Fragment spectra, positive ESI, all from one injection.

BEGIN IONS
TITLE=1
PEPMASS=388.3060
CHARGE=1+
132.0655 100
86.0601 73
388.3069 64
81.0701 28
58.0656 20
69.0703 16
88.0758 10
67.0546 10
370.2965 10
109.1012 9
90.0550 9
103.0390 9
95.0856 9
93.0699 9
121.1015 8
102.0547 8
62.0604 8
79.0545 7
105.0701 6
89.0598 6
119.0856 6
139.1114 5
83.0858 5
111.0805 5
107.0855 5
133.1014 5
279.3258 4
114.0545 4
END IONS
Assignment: Tentative composition C21H42NO5+. Retention 5.6 min.
Peak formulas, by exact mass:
58.0656 C3H8N+
62.0604 C2H8NO+
67.0546 C5H7+
69.0703 C5H9+
79.0545 C6H7+
81.0701 C6H9+
83.0858 C6H11+
86.0601 C4H8NO+
88.0758 C4H10NO+
90.0550 C3H8NO2+
93.0699 C7H9+
95.0856 C7H11+
102.0547 C4H8NO2+
103.0390 C4H7O3+
105.0701 C8H9+
107.0855 C8H11+
109.1012 C8H13+
111.0805 C7H11O+
119.0856 C9H11+
121.1015 C9H13+
132.0655 C5H10NO3+
133.1014 C10H13+
139.1114 C9H15O+
370.2965 C21H40NO4+
388.3069 C21H42NO5+ (precursor)

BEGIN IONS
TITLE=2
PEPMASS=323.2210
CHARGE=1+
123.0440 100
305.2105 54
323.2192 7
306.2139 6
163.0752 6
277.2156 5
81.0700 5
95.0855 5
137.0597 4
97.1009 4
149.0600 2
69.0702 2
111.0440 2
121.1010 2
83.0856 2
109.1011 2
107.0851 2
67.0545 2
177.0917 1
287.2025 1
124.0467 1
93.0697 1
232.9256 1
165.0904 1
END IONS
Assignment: Composition C19H31O4+; not identified further. Retention 5.7 min.
Peak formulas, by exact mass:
81.0700 C6H9+
95.0855 C7H11+
123.0440 C7H7O2+
137.0597 C8H9O2+
163.0752 C10H11O2+
277.2156 C18H29O2+
305.2105 C19H29O3+
323.2192 C19H31O4+ (precursor)

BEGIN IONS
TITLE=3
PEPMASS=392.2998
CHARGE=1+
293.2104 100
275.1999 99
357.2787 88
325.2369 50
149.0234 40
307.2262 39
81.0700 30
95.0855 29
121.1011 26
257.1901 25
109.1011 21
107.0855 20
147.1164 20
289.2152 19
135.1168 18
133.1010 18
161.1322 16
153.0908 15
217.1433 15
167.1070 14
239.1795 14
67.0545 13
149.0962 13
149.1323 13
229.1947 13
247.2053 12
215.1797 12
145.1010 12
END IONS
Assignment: C20H42NO6+; most likely C20H38O6 as [M+NH4]+. No structure assigned. Retention 5.7 min.
Peak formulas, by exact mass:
67.0545 C5H7+
81.0700 C6H9+
95.0855 C7H11+
107.0855 C8H11+
109.1011 C8H13+
121.1011 C9H13+
133.1010 C10H13+
135.1168 C10H15+
145.1010 C11H13+
147.1164 C11H15+
149.0962 C10H13O+
149.1323 C11H17+
153.0908 C9H13O2+
161.1322 C12H17+
167.1070 C10H15O2+
215.1797 C16H23+
217.1433 C11H21O4+
229.1947 C17H25+
247.2053 C17H27O+
275.1999 C18H27O2+
289.2152 C19H29O2+
293.2104 C18H29O3+
307.2262 C19H31O3+
325.2369 C19H33O4+
Ranked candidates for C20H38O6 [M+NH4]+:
Dimethyl (+/-)-phloionate, COC(=O)CCCCCCCC(O)C(O)CCCCCCCC(=O)OC 0.20
none of these 0.80

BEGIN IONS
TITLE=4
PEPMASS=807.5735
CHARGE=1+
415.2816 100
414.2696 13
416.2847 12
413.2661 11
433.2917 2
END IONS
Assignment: Composition C48H80NaO8+; not identified further. Likely class: Steroids and steroid derivatives. Retention 5.8 min.
Peak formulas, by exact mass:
415.2816 C24H40NaO4+

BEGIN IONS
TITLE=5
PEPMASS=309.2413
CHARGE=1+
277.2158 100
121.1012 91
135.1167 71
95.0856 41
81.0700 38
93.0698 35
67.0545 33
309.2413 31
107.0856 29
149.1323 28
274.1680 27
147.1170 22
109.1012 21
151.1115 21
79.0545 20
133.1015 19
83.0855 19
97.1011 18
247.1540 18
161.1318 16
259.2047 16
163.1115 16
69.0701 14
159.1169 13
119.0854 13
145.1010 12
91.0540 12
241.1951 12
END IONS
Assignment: Composition C19H33O3+; not identified further. Likely class: Fatty Acyls. Retention 5.8 min.
Peak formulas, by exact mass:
67.0545 C5H7+
69.0701 C5H9+
79.0545 C6H7+
81.0700 C6H9+
83.0855 C6H11+
91.0540 C7H7+
93.0698 C7H9+
95.0856 C7H11+
97.1011 C7H13+
107.0856 C8H11+
109.1012 C8H13+
119.0854 C9H11+
121.1012 C9H13+
133.1015 C10H13+
135.1167 C10H15+
145.1010 C11H13+
147.1170 C11H15+
149.1323 C11H17+
151.1115 C10H15O+
159.1169 C12H15+
161.1318 C12H17+
163.1115 C11H15O+
241.1951 C18H25+
259.2047 C18H27O+
277.2158 C18H29O2+
309.2413 C19H33O3+ (precursor)

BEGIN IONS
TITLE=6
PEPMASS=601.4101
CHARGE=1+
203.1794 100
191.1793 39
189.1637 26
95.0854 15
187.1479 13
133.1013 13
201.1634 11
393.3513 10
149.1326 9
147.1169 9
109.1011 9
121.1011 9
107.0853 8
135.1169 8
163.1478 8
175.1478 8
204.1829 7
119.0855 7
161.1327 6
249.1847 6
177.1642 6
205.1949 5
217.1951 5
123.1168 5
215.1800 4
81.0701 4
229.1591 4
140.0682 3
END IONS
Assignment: Composition C36H57O7+; not identified further. Likely class: Prenol lipids. Retention 6.0 min.
Peak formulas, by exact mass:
81.0701 C6H9+
95.0854 C7H11+
107.0853 C8H11+
109.1011 C8H13+
119.0855 C9H11+
121.1011 C9H13+
123.1168 C9H15+
133.1013 C10H13+
135.1169 C10H15+
147.1169 C11H15+
149.1326 C11H17+
161.1327 C12H17+
163.1478 C12H19+
175.1478 C13H19+
177.1642 C13H21+
187.1479 C14H19+
189.1637 C14H21+
191.1793 C14H23+
201.1634 C15H21+
203.1794 C15H23+
205.1949 C15H25+
215.1800 C16H23+
217.1951 C16H25+
249.1847 C16H25O2+
393.3513 C29H45+
Ranked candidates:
CC1(C)CCC2(C(=O)OC3OC(CO)C(O)C(O)C3O)CCC3(C)C(=CCC4C5(C)CCC(O)C(C)(C)C5CCC43C)C2C1 as [M+H-H2O]+ 0.26
Vitalboside A, CC1(C)CCC2(C(=O)O)CCC3(C)C(=CCC4C5(C)CCC(OC6OC(CO)C(O)C(O)C6O)C(C)(C)C5CCC43C)C2C1 as [M+H-H2O]+ 0.03
CC1(C)CCC2(C(=O)O)C(O)CC3(C)C(=CCC4C5(C)CCC(OC(=O)CC(C)(C)C(=O)O)C(C)(C)C5CCC43C)C2C1 as [M+H]+ 0.03
none of these 0.68

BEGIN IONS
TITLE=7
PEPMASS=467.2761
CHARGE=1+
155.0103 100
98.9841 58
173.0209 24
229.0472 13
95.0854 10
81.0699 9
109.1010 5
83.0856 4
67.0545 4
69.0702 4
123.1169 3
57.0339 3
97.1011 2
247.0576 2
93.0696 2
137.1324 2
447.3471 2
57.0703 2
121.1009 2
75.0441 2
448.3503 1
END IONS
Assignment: Composition C22H44O8P+; not identified further. Likely class: Glycerophospholipids. Retention 6.1 min.
Peak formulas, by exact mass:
67.0545 C5H7+
69.0702 C5H9+
81.0699 C6H9+
83.0856 C6H11+
95.0854 C7H11+
98.9841 H4O4P+
109.1010 C8H13+
155.0103 C3H8O5P+
173.0209 C3H10O6P+
229.0472 C6H14O7P+

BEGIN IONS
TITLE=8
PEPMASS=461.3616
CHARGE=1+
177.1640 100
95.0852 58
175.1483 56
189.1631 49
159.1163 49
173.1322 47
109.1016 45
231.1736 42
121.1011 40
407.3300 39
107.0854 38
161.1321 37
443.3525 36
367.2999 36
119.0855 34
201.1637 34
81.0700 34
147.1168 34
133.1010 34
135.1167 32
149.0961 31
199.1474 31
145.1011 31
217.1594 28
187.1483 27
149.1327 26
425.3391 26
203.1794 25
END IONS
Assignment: Level 3: related to the [M+H]+ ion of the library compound, CC(C(O)C=CC(C)(C)O)C1CCC2(C)C3C(=O)C=C4C(CCC(O)C4(C)C)C3(C)CCC12C, with -C (-12.0000 Da). 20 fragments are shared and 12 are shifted. Formula C29H48O4, [M+H]+. The scaffold is a hypothesis. Retention 6.1 min.
Peak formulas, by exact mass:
81.0700 C6H9+
95.0852 C7H11+
107.0854 C8H11+
109.1016 C8H13+
119.0855 C9H11+
121.1011 C9H13+
133.1010 C10H13+
135.1167 C10H15+
145.1011 C11H13+
147.1168 C11H15+
149.0961 C10H13O+
149.1327 C11H17+
159.1163 C12H15+
161.1321 C12H17+
173.1322 C13H17+
175.1483 C13H19+
177.1640 C13H21+
187.1483 C14H19+
189.1631 C14H21+
199.1474 C15H19+
201.1637 C15H21+
203.1794 C15H23+
217.1594 C15H21O+

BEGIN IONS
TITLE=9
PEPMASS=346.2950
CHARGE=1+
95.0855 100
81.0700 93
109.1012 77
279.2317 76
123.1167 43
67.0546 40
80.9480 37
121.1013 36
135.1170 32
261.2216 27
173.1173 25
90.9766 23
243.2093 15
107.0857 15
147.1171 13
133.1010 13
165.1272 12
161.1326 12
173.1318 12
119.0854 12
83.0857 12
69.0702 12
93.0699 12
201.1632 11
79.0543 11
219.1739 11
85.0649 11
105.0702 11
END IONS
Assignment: C19H40NO4+; most likely C19H36O4 as [M+NH4]+. No structure assigned. Retention 6.2 min.
Peak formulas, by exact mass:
67.0546 C5H7+
69.0702 C5H9+
79.0543 C6H7+
81.0700 C6H9+
83.0857 C6H11+
85.0649 C5H9O+
93.0699 C7H9+
95.0855 C7H11+
105.0702 C8H9+
107.0857 C8H11+
109.1012 C8H13+
119.0854 C9H11+
121.1013 C9H13+
123.1167 C9H15+
133.1010 C10H13+
135.1170 C10H15+
147.1171 C11H15+
161.1326 C12H17+
165.1272 C11H17O+
173.1173 C9H17O3+
173.1318 C13H17+
243.2093 C18H27+
261.2216 C18H29O+
279.2317 C18H31O2+

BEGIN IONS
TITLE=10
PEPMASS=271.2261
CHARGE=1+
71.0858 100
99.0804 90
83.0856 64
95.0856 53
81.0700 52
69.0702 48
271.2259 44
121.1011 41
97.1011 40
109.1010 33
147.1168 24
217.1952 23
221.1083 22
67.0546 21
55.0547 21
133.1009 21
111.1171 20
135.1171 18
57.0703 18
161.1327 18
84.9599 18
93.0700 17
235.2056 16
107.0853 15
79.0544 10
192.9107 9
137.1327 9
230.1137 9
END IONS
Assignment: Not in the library, but it fragments like FA 18:2;O offset by -26.0157 = -C2H2. 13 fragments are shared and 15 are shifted. Ion C16H31O3+, neutral C16H30O3. Reads as C2H2 fewer. Treat the relationship as a lead only. Retention 6.3 min.
Peak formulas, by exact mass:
55.0547 C4H7+
57.0703 C4H9+
67.0546 C5H7+
69.0702 C5H9+
71.0858 C5H11+
79.0544 C6H7+
81.0700 C6H9+
83.0856 C6H11+
93.0700 C7H9+
95.0856 C7H11+
97.1011 C7H13+
99.0804 C6H11O+
107.0853 C8H11+
109.1010 C8H13+
111.1171 C8H15+
121.1011 C9H13+
133.1009 C10H13+
135.1171 C10H15+
137.1327 C10H17+
147.1168 C11H15+
217.1952 C16H25+
235.2056 C16H27O+
271.2259 C16H31O3+ (precursor)

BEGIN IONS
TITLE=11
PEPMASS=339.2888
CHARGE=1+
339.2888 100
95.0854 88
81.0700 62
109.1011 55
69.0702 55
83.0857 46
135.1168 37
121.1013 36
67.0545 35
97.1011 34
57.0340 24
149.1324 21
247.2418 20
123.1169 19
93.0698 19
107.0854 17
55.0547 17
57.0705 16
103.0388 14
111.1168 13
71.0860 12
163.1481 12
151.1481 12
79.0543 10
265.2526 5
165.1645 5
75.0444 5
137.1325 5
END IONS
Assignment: Composition C21H39O3+; not identified further. Likely class: Glycerolipids. Retention 6.5 min.
Peak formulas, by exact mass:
55.0547 C4H7+
57.0340 C3H5O+
57.0705 C4H9+
67.0545 C5H7+
69.0702 C5H9+
71.0860 C5H11+
75.0444 C3H7O2+
79.0543 C6H7+
81.0700 C6H9+
83.0857 C6H11+
93.0698 C7H9+
95.0854 C7H11+
97.1011 C7H13+
103.0388 C4H7O3+
107.0854 C8H11+
109.1011 C8H13+
111.1168 C8H15+
121.1013 C9H13+
123.1169 C9H15+
135.1168 C10H15+
137.1325 C10H17+
149.1324 C11H17+
151.1481 C11H19+
163.1481 C12H19+
165.1645 C12H21+
247.2418 C18H31+
265.2526 C18H33O+
339.2888 C21H39O3+ (precursor)

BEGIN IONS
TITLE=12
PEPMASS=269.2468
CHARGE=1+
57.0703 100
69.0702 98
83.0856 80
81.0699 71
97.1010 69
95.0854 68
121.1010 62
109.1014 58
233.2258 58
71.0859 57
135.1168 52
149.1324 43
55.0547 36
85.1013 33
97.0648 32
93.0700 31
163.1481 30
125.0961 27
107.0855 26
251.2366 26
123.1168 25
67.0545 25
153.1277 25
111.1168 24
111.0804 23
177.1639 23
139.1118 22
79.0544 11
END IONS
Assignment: Composition C17H33O2+; not identified further. Likely class: Fatty Acyls. Retention 6.5 min.
Peak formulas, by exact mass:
55.0547 C4H7+
57.0703 C4H9+
67.0545 C5H7+
69.0702 C5H9+
71.0859 C5H11+
79.0544 C6H7+
81.0699 C6H9+
83.0856 C6H11+
85.1013 C6H13+
93.0700 C7H9+
95.0854 C7H11+
97.0648 C6H9O+
97.1010 C7H13+
107.0855 C8H11+
109.1014 C8H13+
111.0804 C7H11O+
111.1168 C8H15+
121.1010 C9H13+
123.1168 C9H15+
125.0961 C8H13O+
135.1168 C10H15+
139.1118 C9H15O+
153.1277 C10H17O+
233.2258 C17H29+
251.2366 C17H31O+
Ranked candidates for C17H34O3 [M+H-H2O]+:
methyl 7-hydroxyhexadecanoate, CCCCCCCCCC(O)CCCCCC(=O)OC 0.07
methyl 10-hydroxyhexadecanoate, CCCCCCC(O)CCCCCCCCC(=O)OC 0.07
methyl 8-hydroxyhexadecanoate, CCCCCCCCC(O)CCCCCCC(=O)OC 0.06
methyl 6-hydroxyhexadecanoate, CCCCCCCCCCC(O)CCCCC(=O)OC 0.05
methyl 9-hydroxyhexadecanoate, CCCCCCCC(O)CCCCCCCC(=O)OC 0.03
none of these 0.72

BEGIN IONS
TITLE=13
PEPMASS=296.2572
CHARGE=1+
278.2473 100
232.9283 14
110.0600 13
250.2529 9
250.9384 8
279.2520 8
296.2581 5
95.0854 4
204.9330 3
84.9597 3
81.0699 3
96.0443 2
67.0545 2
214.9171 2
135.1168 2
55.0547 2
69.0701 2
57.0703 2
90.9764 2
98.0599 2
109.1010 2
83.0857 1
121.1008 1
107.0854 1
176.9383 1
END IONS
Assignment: Composition C18H34NO2+; not identified further. Retention 6.7 min.
Peak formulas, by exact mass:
95.0854 C7H11+
110.0600 C6H8NO+
250.2529 C17H32N+
278.2473 C18H32NO+
296.2581 C18H34NO2+ (precursor)

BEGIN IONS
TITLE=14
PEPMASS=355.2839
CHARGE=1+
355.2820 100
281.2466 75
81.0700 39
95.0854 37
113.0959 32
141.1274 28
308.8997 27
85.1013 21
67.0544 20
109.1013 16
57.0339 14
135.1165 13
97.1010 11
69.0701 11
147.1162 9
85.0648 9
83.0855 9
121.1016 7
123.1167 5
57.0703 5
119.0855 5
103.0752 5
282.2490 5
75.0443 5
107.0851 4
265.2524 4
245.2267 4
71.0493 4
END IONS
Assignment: Composition C21H39O4+; not identified further. Retention 6.7 min.
Peak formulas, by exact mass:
57.0339 C3H5O+
57.0703 C4H9+
67.0544 C5H7+
69.0701 C5H9+
71.0493 C4H7O+
75.0443 C3H7O2+
81.0700 C6H9+
83.0855 C6H11+
85.0648 C5H9O+
85.1013 C6H13+
95.0854 C7H11+
97.1010 C7H13+
103.0752 C5H11O2+
107.0851 C8H11+
109.1013 C8H13+
113.0959 C7H13O+
119.0855 C9H11+
121.1016 C9H13+
123.1167 C9H15+
135.1165 C10H15+
141.1274 C9H17O+
147.1162 C11H15+
245.2267 C18H29+
265.2524 C18H33O+
281.2466 C18H33O2+
355.2820 C21H39O4+ (precursor)

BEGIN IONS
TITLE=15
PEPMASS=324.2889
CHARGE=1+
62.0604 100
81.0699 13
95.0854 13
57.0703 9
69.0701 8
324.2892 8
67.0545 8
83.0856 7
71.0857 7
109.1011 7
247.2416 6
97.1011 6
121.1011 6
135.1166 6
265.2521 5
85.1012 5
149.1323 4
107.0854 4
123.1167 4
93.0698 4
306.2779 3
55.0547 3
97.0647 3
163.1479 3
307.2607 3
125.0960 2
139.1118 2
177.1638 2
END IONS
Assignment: [M+H]+ of NAE 18:2, C20H37NO2. Retention 6.9 min.
Peak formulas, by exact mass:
57.0703 C4H9+
62.0604 C2H8NO+
67.0545 C5H7+
69.0701 C5H9+
71.0857 C5H11+
81.0699 C6H9+
83.0856 C6H11+
85.1012 C6H13+
95.0854 C7H11+
97.1011 C7H13+
107.0854 C8H11+
109.1011 C8H13+
121.1011 C9H13+
135.1166 C10H15+
149.1323 C11H17+
247.2416 C18H31+
265.2521 C18H33O+
324.2892 C20H38NO2+ (precursor)

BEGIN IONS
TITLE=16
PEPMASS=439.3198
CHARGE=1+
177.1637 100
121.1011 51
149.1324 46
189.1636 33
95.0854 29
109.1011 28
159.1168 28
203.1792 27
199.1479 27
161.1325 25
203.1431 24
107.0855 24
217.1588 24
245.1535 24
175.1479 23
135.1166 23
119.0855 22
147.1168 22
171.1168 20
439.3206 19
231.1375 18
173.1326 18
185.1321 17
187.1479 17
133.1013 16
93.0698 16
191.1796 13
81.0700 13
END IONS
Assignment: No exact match. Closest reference: 3-Hydroxy-11-ursen-28,13-olide, CC1CCC23CCC4(C)C5(C)CCC6C(C)(C)C(O)CCC6(C)C5C=CC4(OC2=O)C3C1C ([M+H-H2O]+ 437.3414), shifted by +1.9793 (+O -CH2). (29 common, 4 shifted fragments) Ion formula C29H43O3+. Treat the relationship as a lead only. Retention 6.9 min.
Peak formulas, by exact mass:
81.0700 C6H9+
93.0698 C7H9+
95.0854 C7H11+
107.0855 C8H11+
109.1011 C8H13+
119.0855 C9H11+
121.1011 C9H13+
133.1013 C10H13+
135.1166 C10H15+
147.1168 C11H15+
149.1324 C11H17+
159.1168 C12H15+
161.1325 C12H17+
171.1168 C13H15+
173.1326 C13H17+
175.1479 C13H19+
177.1637 C13H21+
185.1321 C14H17+
187.1479 C14H19+
189.1636 C14H21+
191.1796 C14H23+
199.1479 C15H19+
203.1431 C14H19O+
203.1792 C15H23+
217.1588 C15H21O+
231.1375 C15H19O2+
439.3206 C29H43O3+ (precursor)

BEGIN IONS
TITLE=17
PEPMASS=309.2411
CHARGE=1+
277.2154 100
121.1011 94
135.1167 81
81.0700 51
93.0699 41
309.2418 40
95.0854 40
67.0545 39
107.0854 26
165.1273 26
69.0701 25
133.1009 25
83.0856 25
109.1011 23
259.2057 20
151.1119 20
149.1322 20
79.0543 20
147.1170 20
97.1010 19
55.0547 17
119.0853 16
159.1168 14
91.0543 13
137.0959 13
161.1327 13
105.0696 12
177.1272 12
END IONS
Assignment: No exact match. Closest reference: FA 18:1;O methyl ester ([M+H-H2O]+ 295.2632), shifted by +13.9793 (+O -H2). (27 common, 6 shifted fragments) Ion formula C19H33O3+. Probably CH2 oxidized to a carbonyl; the site is not known. Treat the relationship as a lead only. Retention 7.1 min.
Peak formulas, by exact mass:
55.0547 C4H7+
67.0545 C5H7+
69.0701 C5H9+
79.0543 C6H7+
81.0700 C6H9+
83.0856 C6H11+
91.0543 C7H7+
93.0699 C7H9+
95.0854 C7H11+
97.1010 C7H13+
105.0696 C8H9+
107.0854 C8H11+
109.1011 C8H13+
119.0853 C9H11+
121.1011 C9H13+
133.1009 C10H13+
135.1167 C10H15+
137.0959 C9H13O+
147.1170 C11H15+
149.1322 C11H17+
151.1119 C10H15O+
161.1327 C12H17+
165.1273 C11H17O+
177.1272 C12H17O+
259.2057 C18H27O+
277.2154 C18H29O2+
309.2418 C19H33O3+ (precursor)

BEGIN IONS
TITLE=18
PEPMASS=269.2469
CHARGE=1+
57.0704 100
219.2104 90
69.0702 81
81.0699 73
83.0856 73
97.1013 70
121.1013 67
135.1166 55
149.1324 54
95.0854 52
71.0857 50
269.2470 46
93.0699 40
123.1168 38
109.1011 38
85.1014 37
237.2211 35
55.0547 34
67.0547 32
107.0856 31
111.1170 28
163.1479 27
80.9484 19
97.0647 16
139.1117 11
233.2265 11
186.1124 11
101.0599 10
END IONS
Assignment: Composition C17H33O2+; not identified further. Likely class: Fatty Acyls. Retention 7.2 min.
Peak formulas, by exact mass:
55.0547 C4H7+
57.0704 C4H9+
67.0547 C5H7+
69.0702 C5H9+
71.0857 C5H11+
81.0699 C6H9+
83.0856 C6H11+
85.1014 C6H13+
93.0699 C7H9+
95.0854 C7H11+
97.0647 C6H9O+
97.1013 C7H13+
101.0599 C5H9O2+
107.0856 C8H11+
109.1011 C8H13+
111.1170 C8H15+
121.1013 C9H13+
123.1168 C9H15+
135.1166 C10H15+
139.1117 C9H15O+
219.2104 C16H27+
233.2265 C17H29+
237.2211 C16H29O+
269.2470 C17H33O2+ (precursor)
Ranked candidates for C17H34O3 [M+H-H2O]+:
methyl 7-hydroxyhexadecanoate, CCCCCCCCCC(O)CCCCCC(=O)OC 0.07
methyl 10-hydroxyhexadecanoate, CCCCCCC(O)CCCCCCCCC(=O)OC 0.07
methyl 8-hydroxyhexadecanoate, CCCCCCCCC(O)CCCCCCC(=O)OC 0.06
methyl 6-hydroxyhexadecanoate, CCCCCCCCCCC(O)CCCCC(=O)OC 0.05
methyl 9-hydroxyhexadecanoate, CCCCCCCC(O)CCCCCCCC(=O)OC 0.03
none of these 0.72

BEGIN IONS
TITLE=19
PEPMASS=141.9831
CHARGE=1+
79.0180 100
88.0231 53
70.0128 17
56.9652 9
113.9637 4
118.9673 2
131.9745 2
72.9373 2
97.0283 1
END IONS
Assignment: No annotation. Retention 7.2 min.

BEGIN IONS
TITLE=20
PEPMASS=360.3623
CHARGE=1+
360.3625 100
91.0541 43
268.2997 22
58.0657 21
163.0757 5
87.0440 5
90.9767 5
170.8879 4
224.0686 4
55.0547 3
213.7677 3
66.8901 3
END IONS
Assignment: Cetalkonium, CCCCCCCCCCCCCCCC[N+](C)(C)Cc1ccccc1 or a close isomer (C25H46N, [M]+). Likely class: Benzene and substituted derivatives. Retention 7.3 min.
Peak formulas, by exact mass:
55.0547 C4H7+
58.0657 C3H8N+
91.0541 C7H7+
268.2997 C18H38N+
360.3625 C25H46N+ (precursor)
Ranked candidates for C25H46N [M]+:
Cetalkonium, CCCCCCCCCCCCCCCC[N+](C)(C)Cc1ccccc1 0.94
none of these 0.06

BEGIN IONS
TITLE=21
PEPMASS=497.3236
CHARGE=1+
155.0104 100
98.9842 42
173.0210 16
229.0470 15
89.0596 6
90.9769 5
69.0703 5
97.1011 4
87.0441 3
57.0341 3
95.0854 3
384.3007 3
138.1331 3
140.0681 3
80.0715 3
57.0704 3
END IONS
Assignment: [M+H]+ of LPG O-18:1, C24H49O8P. Retention 7.4 min.
Peak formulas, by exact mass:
69.0703 C5H9+
89.0596 C4H9O2+
97.1011 C7H13+
98.9842 H4O4P+
155.0104 C3H8O5P+
173.0210 C3H10O6P+
229.0470 C6H14O7P+

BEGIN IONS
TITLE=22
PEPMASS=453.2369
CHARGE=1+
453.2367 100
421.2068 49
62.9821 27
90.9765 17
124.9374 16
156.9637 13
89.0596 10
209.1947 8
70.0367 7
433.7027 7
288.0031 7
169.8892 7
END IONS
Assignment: Not annotated. Retention 7.5 min.

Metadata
Sample origin: Mus musculus
Acquired on: Q Exactive
Study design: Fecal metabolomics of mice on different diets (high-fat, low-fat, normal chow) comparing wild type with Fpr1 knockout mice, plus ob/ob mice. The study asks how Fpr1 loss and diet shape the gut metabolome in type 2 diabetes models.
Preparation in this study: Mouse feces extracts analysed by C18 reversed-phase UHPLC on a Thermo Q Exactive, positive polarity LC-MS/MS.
Sample metadata: medium: normal chow diet; material: feces; genotype: wild type
Data set: SEED - Fpr1
